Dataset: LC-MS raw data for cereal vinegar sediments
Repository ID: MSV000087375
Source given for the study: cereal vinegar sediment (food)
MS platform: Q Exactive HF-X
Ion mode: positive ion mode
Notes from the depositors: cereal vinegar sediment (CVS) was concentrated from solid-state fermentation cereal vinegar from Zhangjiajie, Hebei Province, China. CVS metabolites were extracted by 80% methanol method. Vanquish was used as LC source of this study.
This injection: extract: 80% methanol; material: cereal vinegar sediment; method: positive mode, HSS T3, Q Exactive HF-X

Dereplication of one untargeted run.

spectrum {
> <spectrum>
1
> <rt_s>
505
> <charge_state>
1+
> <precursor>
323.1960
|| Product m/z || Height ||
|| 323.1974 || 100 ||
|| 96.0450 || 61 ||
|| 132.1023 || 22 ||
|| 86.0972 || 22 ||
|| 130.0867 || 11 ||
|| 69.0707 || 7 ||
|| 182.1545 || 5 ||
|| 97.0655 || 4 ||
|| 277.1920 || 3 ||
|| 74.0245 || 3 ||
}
Ion formula C17H27N2O4+; adduct and structure open. Likely class: Carboxylic acids and derivatives. Confidence 0.98.
Peak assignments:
- 69.0707 = C5H9+
- 74.0245 = C2H4NO2+
- 86.0972 = C5H12N+
- 96.0450 = C5H6NO+
- 97.0655 = C6H9O+
- 130.0867 = C6H12NO2+ (C11H15NO2 lost)
- 132.1023 = C6H14NO2+ (C11H13NO2 lost)
- 182.1545 = C11H20NO+ (C6H7NO3 lost)
- 277.1920 = C16H25N2O2+ (CH2O2 lost)
- 323.1974 = C17H27N2O4+ precursor

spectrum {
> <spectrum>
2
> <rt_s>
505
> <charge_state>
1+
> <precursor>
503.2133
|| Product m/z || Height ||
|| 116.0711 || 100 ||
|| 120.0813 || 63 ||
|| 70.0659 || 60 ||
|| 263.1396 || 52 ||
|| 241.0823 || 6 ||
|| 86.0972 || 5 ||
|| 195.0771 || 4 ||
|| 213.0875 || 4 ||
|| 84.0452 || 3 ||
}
Ion formula C24H31N4O8+; adduct and structure open. Likely class: Polypeptides. Confidence 0.99.
Peak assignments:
- 70.0659 = C4H8N+
- 86.0972 = C5H12N+
- 116.0711 = C5H10NO2+
- 120.0813 = C8H10N+
- 241.0823 = C10H13N2O5+
- 263.1396 = C14H19N2O3+

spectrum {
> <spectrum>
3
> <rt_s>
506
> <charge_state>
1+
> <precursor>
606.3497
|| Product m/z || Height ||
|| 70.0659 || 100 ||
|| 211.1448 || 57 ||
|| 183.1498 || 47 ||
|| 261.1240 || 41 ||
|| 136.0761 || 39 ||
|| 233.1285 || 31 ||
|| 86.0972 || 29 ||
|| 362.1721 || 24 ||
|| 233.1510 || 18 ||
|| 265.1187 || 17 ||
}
C30H48N5O8+; most likely C30H47N5O8 as [M+H]+. No structure assigned. Likely class: Polypeptides. Confidence 0.99.
Peak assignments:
- 70.0659 = C4H8N+
- 86.0972 = C5H12N+
- 136.0761 = C8H10NO+
- 183.1498 = C10H19N2O+
- 211.1448 = C11H19N2O2+
- 233.1510 = C10H21N2O4+
- 261.1240 = C14H17N2O3+
- 265.1187 = C13H17N2O4+
- 362.1721 = C18H24N3O5+

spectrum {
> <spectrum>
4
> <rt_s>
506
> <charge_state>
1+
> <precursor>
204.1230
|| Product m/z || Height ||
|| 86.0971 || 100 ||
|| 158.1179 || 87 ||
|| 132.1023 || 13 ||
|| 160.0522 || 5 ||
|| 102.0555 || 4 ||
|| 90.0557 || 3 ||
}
Ion formula C9H18NO4+; adduct and structure open. Likely class: Carboxylic acids and derivatives. Confidence 1.00.
Peak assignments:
- 86.0971 = C5H12N+ (C4H6O4 lost)
- 102.0555 = C4H8NO2+ (C5H10O2 lost)
- 132.1023 = C6H14NO2+ (C3H4O2 lost)
- 158.1179 = C8H16NO2+ (CH2O2 lost)

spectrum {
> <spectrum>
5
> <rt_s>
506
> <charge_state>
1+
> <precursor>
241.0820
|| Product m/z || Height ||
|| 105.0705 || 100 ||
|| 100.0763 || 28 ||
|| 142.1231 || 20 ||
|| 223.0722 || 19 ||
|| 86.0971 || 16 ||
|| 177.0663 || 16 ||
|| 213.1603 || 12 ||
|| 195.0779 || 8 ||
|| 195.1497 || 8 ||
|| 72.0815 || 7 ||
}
Precursor ion composition C10H13N2O5+; no structure assigned.
Peak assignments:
- 72.0815 = C4H10N+ (C6H3NO5 lost)
- 100.0763 = C5H10NO+ (C5H3NO4 lost)
- 105.0705 = C8H9+ (C2H4N2O5 lost)
- 177.0663 = C9H9N2O2+ (CH2O2 + H2O lost)
- 195.0779 = C9H11N2O3+ (CH2O2 lost)
- 223.0722 = C10H11N2O4+ (H2O lost)

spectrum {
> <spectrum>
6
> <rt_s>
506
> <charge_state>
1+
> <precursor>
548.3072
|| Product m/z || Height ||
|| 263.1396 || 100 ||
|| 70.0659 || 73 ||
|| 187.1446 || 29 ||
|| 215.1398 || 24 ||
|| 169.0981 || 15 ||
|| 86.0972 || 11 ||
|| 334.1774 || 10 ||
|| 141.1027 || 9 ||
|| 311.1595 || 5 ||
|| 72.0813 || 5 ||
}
C27H42N5O7+; most likely C27H41N5O7 as [M+H]+. No structure assigned. Likely class: Polypeptides. Confidence 0.99.
Structure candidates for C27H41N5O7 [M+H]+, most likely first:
- CCC(C)C(NC(=O)C(N)C(C)O)C(=O)NC(C)C(=O)N1CCCC1C(=O)NC(Cc1ccccc1)C(=O)O (in silico): 5%
- CC(C)CC(NC(=O)C(N)C(C)O)C(=O)NC(C)C(=O)N1CCCC1C(=O)NC(Cc1ccccc1)C(=O)O (in silico): 5%
- none of these: 90%
Peak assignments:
- 70.0659 = C4H8N+
- 72.0813 = C4H10N+
- 86.0972 = C5H12N+
- 141.1027 = C7H13N2O+
- 169.0981 = C8H13N2O2+
- 187.1446 = C9H19N2O2+
- 215.1398 = C10H19N2O3+
- 263.1396 = C14H19N2O3+
- 334.1774 = C17H24N3O4+

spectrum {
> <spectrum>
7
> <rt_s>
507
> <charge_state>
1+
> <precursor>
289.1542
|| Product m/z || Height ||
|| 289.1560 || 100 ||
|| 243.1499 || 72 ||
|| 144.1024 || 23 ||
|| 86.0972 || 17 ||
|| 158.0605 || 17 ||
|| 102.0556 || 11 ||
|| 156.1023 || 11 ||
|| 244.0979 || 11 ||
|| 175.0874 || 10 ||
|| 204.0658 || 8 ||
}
C16H21N2O3+; most likely C16H20N2O3 as [M+H]+. No structure assigned. Confidence 0.74.
Peak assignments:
- 86.0972 = C5H12N+
- 102.0556 = C4H8NO2+ (C12H13NO lost)
- 144.1024 = C7H14NO2+ (C9H7NO lost)
- 156.1023 = C8H14NO2+ (C8H7NO lost)
- 158.0605 = C10H8NO+ (C6H13NO2 lost)
- 175.0874 = C10H11N2O+ (C6H10O2 lost)
- 204.0658 = C11H10NO3+ (C5H11N lost)
- 243.1499 = C15H19N2O+ (CH2O2 lost)
- 244.0979 = C14H14NO3+ (C2H7N lost)
- 289.1560 = C16H21N2O3+ precursor

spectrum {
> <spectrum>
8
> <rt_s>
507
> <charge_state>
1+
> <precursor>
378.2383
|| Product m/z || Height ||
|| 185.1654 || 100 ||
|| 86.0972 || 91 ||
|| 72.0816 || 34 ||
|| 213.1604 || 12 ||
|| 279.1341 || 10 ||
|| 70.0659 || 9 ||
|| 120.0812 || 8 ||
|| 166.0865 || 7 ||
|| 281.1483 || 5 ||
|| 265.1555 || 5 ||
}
C20H32N3O4+; most likely C20H31N3O4 as [M+H]+. No structure assigned. Likely class: Polypeptides. Confidence 0.97.
Structure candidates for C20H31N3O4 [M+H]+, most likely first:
- Ile-Val-Phe, CCC(C)C(N)C(=O)NC(C(=O)NC(Cc1ccccc1)C(=O)O)C(C)C: 44%
- Leu-Val-Phe, CC(C)CC(N)C(=O)NC(C(=O)NC(Cc1ccccc1)C(=O)O)C(C)C: 4%
- Val-Ile-Phe, CCC(C)C(NC(=O)C(N)C(C)C)C(=O)NC(Cc1ccccc1)C(=O)O: 3%
- none of these: 49%
Peak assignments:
- 70.0659 = C4H8N+
- 72.0816 = C4H10N+
- 86.0972 = C5H12N+
- 120.0812 = C8H10N+
- 166.0865 = C9H12NO2+
- 185.1654 = C10H21N2O+ (C10H11NO3 lost)
- 213.1604 = C11H21N2O2+ (C9H11NO2 lost)
- 265.1555 = C14H21N2O3+ (C6H11NO lost)

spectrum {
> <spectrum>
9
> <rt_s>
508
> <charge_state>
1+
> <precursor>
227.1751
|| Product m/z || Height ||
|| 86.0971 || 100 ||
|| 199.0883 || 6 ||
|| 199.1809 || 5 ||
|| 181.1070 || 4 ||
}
Ion formula C12H23N2O2+; adduct and structure open. Confidence 0.99.
Peak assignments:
- 86.0971 = C5H12N+ (C7H11NO2 lost)
- 199.1809 = C11H23N2O+ (CO lost)

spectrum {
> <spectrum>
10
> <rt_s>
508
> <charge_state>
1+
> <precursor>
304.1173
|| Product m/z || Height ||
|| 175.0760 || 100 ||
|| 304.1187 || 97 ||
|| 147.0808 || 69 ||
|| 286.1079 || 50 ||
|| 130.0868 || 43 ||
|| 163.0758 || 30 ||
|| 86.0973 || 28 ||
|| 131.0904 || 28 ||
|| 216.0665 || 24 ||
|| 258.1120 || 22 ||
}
Best ion formula, uncertain: C16H18NO5+. Confidence 0.81.
Peak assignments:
- 86.0973 = C5H12N+
- 130.0868 = C6H12NO2+ (C10H6O3 lost)
- 147.0808 = C10H11O+ (C6H7NO4 lost)
- 163.0758 = C10H11O2+ (C6H7NO3 lost)
- 175.0760 = C11H11O2+ (C5H7NO3 lost)
- 216.0665 = C12H10NO3+ (C4H8O2 lost)
- 286.1079 = C16H16NO4+ (H2O lost)
- 304.1187 = C16H18NO5+ precursor

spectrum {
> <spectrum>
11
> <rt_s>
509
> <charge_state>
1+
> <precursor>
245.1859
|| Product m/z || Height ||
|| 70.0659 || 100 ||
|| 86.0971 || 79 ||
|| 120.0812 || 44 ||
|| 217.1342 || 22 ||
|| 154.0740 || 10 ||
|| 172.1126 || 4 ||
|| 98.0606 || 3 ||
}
C12H25N2O3+; most likely C12H24N2O3 as [M+H]+. No structure assigned. Confidence 0.98.
Structure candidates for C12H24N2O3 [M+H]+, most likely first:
- Isoleucylisoleucine, CCC(C)C(N)C(=O)NC(C(=O)O)C(C)CC: 8%
- H-Leu-Ile-OH, CCC(C)C(NC(=O)C(N)CC(C)C)C(=O)O: 6%
- Leucylleucine, CC(C)CC(N)C(=O)NC(CC(C)C)C(=O)O: 5%
- H-Ile-Leu-OH, CCC(C)C(N)C(=O)NC(CC(C)C)C(=O)O: 4%
- none of these: 77%
Peak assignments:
- 70.0659 = C4H8N+ (C8H17NO3 lost)
- 86.0971 = C5H12N+ (C7H13NO3 lost)
- 120.0812 = C8H10N+ (C4H15NO3 lost)

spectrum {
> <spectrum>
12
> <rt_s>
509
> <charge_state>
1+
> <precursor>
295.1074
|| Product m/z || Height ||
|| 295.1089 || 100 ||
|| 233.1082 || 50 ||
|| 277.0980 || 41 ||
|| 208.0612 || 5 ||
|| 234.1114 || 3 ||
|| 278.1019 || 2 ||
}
Level 4: C17H14N2O3 | [M+H]+.
Peak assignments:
- 233.1082 = C16H13N2+ (CH2O3 lost)
- 277.0980 = C17H13N2O2+ (H2O lost)
- 295.1089 = C17H15N2O3+ precursor

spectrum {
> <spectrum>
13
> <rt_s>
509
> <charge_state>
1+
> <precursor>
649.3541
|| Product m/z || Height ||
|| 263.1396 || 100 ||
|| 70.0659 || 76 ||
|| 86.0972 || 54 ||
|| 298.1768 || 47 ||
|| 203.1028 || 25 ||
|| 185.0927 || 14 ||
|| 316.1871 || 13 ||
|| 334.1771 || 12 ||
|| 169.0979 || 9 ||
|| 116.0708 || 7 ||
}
Ion formula C31H49N6O9+; adduct and structure open. Likely class: Polypeptides. Confidence 0.99.
Peak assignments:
- 70.0659 = C4H8N+
- 86.0972 = C5H12N+
- 116.0708 = C5H10NO2+
- 169.0979 = C8H13N2O2+
- 185.0927 = C8H13N2O3+
- 203.1028 = C8H15N2O4+
- 263.1396 = C14H19N2O3+
- 298.1768 = C14H24N3O4+
- 334.1771 = C17H24N3O4+

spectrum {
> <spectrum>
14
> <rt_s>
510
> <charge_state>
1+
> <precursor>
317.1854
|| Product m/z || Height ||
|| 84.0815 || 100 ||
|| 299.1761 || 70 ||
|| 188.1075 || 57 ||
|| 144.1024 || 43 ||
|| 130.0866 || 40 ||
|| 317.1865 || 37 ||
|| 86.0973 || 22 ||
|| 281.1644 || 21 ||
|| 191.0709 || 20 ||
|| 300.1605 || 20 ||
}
C18H25N2O3+; most likely C18H24N2O3 as [M+H]+. No structure assigned. Confidence 0.84.
Peak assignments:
- 84.0815 = C5H10N+
- 86.0973 = C5H12N+
- 130.0866 = C6H12NO2+ (C12H13NO lost)
- 144.1024 = C7H14NO2+ (C11H11NO lost)
- 188.1075 = C12H14NO+ (C6H11NO2 lost)
- 191.0709 = C11H11O3+ (C7H14N2 lost)
- 299.1761 = C18H23N2O2+ (H2O lost)
- 300.1605 = C18H22NO3+ (NH3 lost)
- 317.1865 = C18H25N2O3+ precursor

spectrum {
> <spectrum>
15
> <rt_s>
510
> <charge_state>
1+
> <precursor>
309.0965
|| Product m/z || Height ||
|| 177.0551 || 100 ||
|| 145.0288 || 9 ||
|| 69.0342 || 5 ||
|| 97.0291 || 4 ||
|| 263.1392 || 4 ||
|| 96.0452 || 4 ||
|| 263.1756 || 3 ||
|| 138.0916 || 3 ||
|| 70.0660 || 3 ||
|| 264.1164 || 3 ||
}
Ion formula C15H17O7+; adduct and structure open. Confidence 0.95.
Peak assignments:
- 69.0342 = C4H5O+
- 97.0291 = C5H5O2+
- 145.0288 = C9H5O2+ (C6H12O5 lost)
- 177.0551 = C10H9O3+ (C5H8O4 lost)

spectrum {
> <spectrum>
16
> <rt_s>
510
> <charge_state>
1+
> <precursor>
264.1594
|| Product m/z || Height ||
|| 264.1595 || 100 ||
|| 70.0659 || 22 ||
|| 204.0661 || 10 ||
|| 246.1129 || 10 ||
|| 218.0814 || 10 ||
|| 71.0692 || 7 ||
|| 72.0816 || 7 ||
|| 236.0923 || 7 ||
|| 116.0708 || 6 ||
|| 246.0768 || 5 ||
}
Ion formula C15H22NO3+; adduct and structure open. Confidence 0.92.
Peak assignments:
- 70.0659 = C4H8N+ (C11H14O3 lost)
- 72.0816 = C4H10N+ (C11H12O3 lost)
- 116.0708 = C5H10NO2+ (C10H12O lost)
- 264.1595 = C15H22NO3+ precursor

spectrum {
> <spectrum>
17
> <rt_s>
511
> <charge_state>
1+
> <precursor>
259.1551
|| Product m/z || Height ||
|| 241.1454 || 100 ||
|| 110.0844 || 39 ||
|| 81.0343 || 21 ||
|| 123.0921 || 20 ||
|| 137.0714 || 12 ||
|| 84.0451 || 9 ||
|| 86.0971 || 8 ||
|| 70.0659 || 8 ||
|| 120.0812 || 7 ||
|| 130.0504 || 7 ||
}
Formula only (level 4): C14H18N4O, [M+H]+.
Peak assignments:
- 70.0659 = C4H8N+ (C10H11N3O lost)
- 81.0343 = C5H5O+ (C9H14N4 lost)
- 84.0451 = C4H6NO+ (C10H13N3 lost)
- 86.0971 = C5H12N+ (C9H7N3O lost)
- 120.0812 = C8H10N+ (C6H9N3O lost)
- 123.0921 = C7H11N2+ (C7H8N2O lost)
- 137.0714 = C7H9N2O+ (C7H10N2 lost)
- 241.1454 = C14H17N4+ (H2O lost)

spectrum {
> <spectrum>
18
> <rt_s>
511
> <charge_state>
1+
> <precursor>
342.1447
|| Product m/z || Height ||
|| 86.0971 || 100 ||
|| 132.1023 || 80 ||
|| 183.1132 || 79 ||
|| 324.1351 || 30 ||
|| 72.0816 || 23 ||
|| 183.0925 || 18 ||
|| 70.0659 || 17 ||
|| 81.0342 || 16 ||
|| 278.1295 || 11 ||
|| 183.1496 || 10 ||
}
Best ion formula, uncertain: C18H20N3O4+. Confidence 0.72.
Peak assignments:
- 70.0659 = C4H8N+
- 72.0816 = C4H10N+
- 81.0342 = C5H5O+
- 86.0971 = C5H12N+
- 132.1023 = C6H14NO2+
- 183.0925 = C12H11N2+ (C6H9NO4 lost)
- 183.1132 = C9H15N2O2+ (C9H5NO2 lost)
- 278.1295 = C17H16N3O+ (CH2O2 + H2O lost)
- 324.1351 = C18H18N3O3+ (H2O lost)

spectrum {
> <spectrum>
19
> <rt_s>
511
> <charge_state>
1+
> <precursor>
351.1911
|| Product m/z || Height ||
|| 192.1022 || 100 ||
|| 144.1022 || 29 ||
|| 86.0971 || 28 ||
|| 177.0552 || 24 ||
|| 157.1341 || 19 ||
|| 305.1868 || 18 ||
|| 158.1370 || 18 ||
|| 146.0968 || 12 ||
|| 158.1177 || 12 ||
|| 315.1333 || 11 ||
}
C18H27N2O5+; most likely C18H26N2O5 as [M+H]+. No structure assigned. Likely class: Carboxylic acids and derivatives. Confidence 0.99.
Peak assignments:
- 86.0971 = C5H12N+
- 144.1022 = C7H14NO2+
- 146.0968 = C10H12N+
- 157.1341 = C8H17N2O+ (C10H10O4 lost)
- 158.1177 = C8H16NO2+ (C10H11NO3 lost)
- 177.0552 = C10H9O3+ (C8H18N2O2 lost)
- 192.1022 = C11H14NO2+ (C7H13NO3 lost)
- 305.1868 = C17H25N2O3+ (CH2O2 lost)

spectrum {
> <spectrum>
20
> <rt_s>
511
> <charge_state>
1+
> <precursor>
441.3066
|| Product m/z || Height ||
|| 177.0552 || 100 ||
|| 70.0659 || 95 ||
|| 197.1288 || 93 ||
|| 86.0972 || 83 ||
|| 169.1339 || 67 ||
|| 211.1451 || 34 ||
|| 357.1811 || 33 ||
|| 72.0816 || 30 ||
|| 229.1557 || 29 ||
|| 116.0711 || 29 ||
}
C22H41N4O5+; most likely C22H40N4O5 as [M+H]+. No structure assigned. Confidence 0.97.
Peak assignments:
- 70.0659 = C4H8N+
- 72.0816 = C4H10N+
- 86.0972 = C5H12N+
- 116.0711 = C5H10NO2+
- 169.1339 = C9H17N2O+
- 177.0552 = C10H9O3+
- 197.1288 = C10H17N2O2+
- 211.1451 = C11H19N2O2+
- 229.1557 = C11H21N2O3+

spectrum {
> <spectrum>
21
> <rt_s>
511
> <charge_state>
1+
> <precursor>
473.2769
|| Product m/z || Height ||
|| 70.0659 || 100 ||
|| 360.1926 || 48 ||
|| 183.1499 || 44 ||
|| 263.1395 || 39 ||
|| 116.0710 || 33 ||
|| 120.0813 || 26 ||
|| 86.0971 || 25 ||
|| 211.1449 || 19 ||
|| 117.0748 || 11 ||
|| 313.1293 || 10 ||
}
C25H37N4O5+; most likely C25H36N4O5 as [M+H]+. No structure assigned. Likely class: Polypeptides. Confidence 0.96.
Structure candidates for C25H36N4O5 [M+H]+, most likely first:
- CCC(C)C(N)C(=O)N1CCCC1C(=O)N1CCCC1C(=O)NC(Cc1ccccc1)C(=O)O (in silico): 12%
- CC(C)CC(N)C(=O)N1CCCC1C(=O)N1CCCC1C(=O)NC(Cc1ccccc1)C(=O)O (in silico): 6%
- none of these: 82%
Peak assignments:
- 70.0659 = C4H8N+
- 86.0971 = C5H12N+
- 116.0710 = C5H10NO2+
- 120.0813 = C8H10N+
- 183.1499 = C10H19N2O+
- 211.1449 = C11H19N2O2+
- 263.1395 = C14H19N2O3+
- 360.1926 = C19H26N3O4+ (C6H11NO lost)

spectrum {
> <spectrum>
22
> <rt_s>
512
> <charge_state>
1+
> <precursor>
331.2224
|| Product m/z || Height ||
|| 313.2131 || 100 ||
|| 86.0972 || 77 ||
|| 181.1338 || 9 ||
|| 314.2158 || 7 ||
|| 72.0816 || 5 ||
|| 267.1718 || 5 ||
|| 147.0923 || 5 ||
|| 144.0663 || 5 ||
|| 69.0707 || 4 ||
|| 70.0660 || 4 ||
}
C16H31N2O5+; most likely C16H30N2O5 as [M+H]+. No structure assigned. Confidence 0.84.
Peak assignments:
- 69.0707 = C5H9+
- 72.0816 = C4H10N+
- 86.0972 = C5H12N+
- 144.0663 = C6H10NO3+ (C10H21NO2 lost)
- 147.0923 = C9H11N2+ (C7H20O5 lost)
- 181.1338 = C10H17N2O+ (C6H14O4 lost)
- 267.1718 = C14H23N2O3+ (C2H8O2 lost)
- 313.2131 = C16H29N2O4+ (H2O lost)

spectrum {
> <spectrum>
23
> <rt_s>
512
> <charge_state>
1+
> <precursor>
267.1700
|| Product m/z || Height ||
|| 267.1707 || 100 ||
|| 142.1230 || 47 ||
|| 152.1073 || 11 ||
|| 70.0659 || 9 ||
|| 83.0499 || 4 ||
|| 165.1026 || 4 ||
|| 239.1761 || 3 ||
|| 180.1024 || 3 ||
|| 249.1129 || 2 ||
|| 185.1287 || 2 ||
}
Ion formula C14H23N2O3+; adduct and structure open. Likely class: Carboxylic acids and derivatives. Confidence 1.00.
Peak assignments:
- 70.0659 = C4H8N+ (C10H15NO3 lost)
- 83.0499 = C5H7O+ (C9H16N2O2 lost)
- 142.1230 = C8H16NO+ (C6H7NO2 lost)
- 152.1073 = C9H14NO+ (C5H9NO2 lost)
- 165.1026 = C9H13N2O+ (C5H10O2 lost)
- 180.1024 = C10H14NO2+ (C4H9NO lost)
- 185.1287 = C9H17N2O2+ (C5H6O lost)
- 239.1761 = C13H23N2O2+ (CO lost)
- 267.1707 = C14H23N2O3+ precursor

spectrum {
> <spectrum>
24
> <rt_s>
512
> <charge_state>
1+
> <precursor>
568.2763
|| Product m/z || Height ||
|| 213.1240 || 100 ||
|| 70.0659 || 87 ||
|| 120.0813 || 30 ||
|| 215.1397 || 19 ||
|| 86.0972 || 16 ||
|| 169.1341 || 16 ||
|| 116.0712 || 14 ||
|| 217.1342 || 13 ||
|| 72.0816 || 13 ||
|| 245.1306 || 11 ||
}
C29H38N5O7+; most likely C29H37N5O7 as [M+H]+. No structure assigned. Confidence 0.95.
Structure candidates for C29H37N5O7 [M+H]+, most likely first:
- O=C1CCC(C(=O)N2CCCC2C(=O)NC(Cc2ccccc2)C(=O)N2CCCC2C(=O)N2CCCC2C(=O)O)N1 (in silico): 21%
- none of these: 79%
Peak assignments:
- 70.0659 = C4H8N+
- 72.0816 = C4H10N+
- 86.0972 = C5H12N+
- 116.0712 = C5H10NO2+
- 120.0813 = C8H10N+
- 169.1341 = C9H17N2O+
- 213.1240 = C10H17N2O3+
- 215.1397 = C10H19N2O3+
- 217.1342 = C13H17N2O+
- 245.1306 = C14H17N2O2+

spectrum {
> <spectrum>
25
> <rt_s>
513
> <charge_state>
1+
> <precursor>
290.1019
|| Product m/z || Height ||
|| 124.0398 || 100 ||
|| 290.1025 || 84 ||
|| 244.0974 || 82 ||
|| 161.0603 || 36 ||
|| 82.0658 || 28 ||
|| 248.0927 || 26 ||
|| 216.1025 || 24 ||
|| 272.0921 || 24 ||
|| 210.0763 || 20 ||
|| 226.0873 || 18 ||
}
C15H16NO5+; most likely C15H15NO5 as [M+H]+. No structure assigned. Confidence 0.83.
Peak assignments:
- 82.0658 = C5H8N+
- 124.0398 = C6H6NO2+ (C9H10O3 lost)
- 161.0603 = C10H9O2+ (C5H7NO3 lost)
- 210.0763 = C10H12NO4+ (C5H4O lost)
- 216.1025 = C13H14NO2+ (C2H2O3 lost)
- 226.0873 = C14H12NO2+ (CH2O2 + H2O lost)
- 244.0974 = C14H14NO3+ (CH2O2 lost)
- 248.0927 = C13H14NO4+ (C2H2O lost)
- 272.0921 = C15H14NO4+ (H2O lost)
- 290.1025 = C15H16NO5+ precursor

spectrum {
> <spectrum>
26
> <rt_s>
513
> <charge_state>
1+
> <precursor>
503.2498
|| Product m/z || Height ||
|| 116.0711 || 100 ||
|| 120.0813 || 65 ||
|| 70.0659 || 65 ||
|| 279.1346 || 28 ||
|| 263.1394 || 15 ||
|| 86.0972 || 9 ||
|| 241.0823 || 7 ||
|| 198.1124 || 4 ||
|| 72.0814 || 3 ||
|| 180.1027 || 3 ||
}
C25H35N4O7+; most likely C25H34N4O7 as [M+H]+. No structure assigned. Confidence 0.95.
Peak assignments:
- 70.0659 = C4H8N+
- 86.0972 = C5H12N+
- 116.0711 = C5H10NO2+
- 120.0813 = C8H10N+
- 241.0823 = C10H13N2O5+
- 263.1394 = C14H19N2O3+
- 279.1346 = C14H19N2O4+

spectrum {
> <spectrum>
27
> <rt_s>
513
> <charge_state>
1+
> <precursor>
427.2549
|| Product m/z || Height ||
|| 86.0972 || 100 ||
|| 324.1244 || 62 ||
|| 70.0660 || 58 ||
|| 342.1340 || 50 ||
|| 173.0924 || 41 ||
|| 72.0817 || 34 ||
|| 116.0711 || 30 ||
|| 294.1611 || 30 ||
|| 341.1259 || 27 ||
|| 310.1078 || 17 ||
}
Ion formula C20H35N4O6+; adduct and structure open. This ion alone may not settle the call. Confidence 0.93.
Peak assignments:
- 70.0660 = C4H8N+
- 72.0817 = C4H10N+
- 86.0972 = C5H12N+
- 116.0711 = C5H10NO2+
- 173.0924 = C7H13N2O3+
- 294.1611 = C18H20N3O+ (C2H15NO5 lost)

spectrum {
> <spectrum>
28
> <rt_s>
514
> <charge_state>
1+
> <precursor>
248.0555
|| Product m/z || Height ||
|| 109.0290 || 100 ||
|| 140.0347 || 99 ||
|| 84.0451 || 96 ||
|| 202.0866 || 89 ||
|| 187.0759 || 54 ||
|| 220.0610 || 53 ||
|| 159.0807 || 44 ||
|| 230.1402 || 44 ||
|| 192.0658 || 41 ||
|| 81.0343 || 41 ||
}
C12H10NO5+; most likely C12H9NO5 as [M+H]+. No structure assigned. Confidence 0.95.
Peak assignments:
- 81.0343 = C5H5O+ (C7H5NO4 lost)
- 84.0451 = C4H6NO+ (C8H4O4 lost)
- 109.0290 = C6H5O2+ (C6H5NO3 lost)
- 140.0347 = C6H6NO3+ (C6H4O2 lost)
- 192.0658 = C10H10NO3+ (C2O2 lost)
- 220.0610 = C11H10NO4+ (CO lost)

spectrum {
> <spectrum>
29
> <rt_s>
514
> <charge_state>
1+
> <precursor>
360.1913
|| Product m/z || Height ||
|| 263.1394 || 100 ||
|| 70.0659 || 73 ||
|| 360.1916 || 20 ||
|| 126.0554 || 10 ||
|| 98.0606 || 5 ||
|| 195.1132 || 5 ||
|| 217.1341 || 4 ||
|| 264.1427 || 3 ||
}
Ion formula C19H26N3O4+; adduct and structure open. Likely class: Polypeptides. Confidence 1.00.
Peak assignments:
- 70.0659 = C4H8N+
- 98.0606 = C5H8NO+
- 126.0554 = C6H8NO2+
- 195.1132 = C10H15N2O2+ (C9H11NO2 lost)
- 217.1341 = C13H17N2O+ (C6H9NO3 lost)
- 263.1394 = C14H19N2O3+ (C5H7NO lost)
- 360.1916 = C19H26N3O4+ precursor

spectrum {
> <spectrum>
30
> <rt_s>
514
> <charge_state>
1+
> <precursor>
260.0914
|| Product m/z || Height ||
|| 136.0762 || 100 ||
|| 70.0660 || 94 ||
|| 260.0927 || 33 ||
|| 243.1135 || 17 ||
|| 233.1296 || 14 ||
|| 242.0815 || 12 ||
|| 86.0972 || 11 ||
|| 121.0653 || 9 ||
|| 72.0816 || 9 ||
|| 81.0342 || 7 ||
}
Ion formula C14H14NO4+; adduct and structure open. Confidence 1.00.
Peak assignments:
- 70.0660 = C4H8N+ (C10H6O4 lost)
- 81.0342 = C5H5O+ (C9H9NO3 lost)
- 121.0653 = C8H9O+ (C6H5NO3 lost)
- 136.0762 = C8H10NO+ (C6H4O3 lost)
- 242.0815 = C14H12NO3+ (H2O lost)
- 260.0927 = C14H14NO4+ precursor
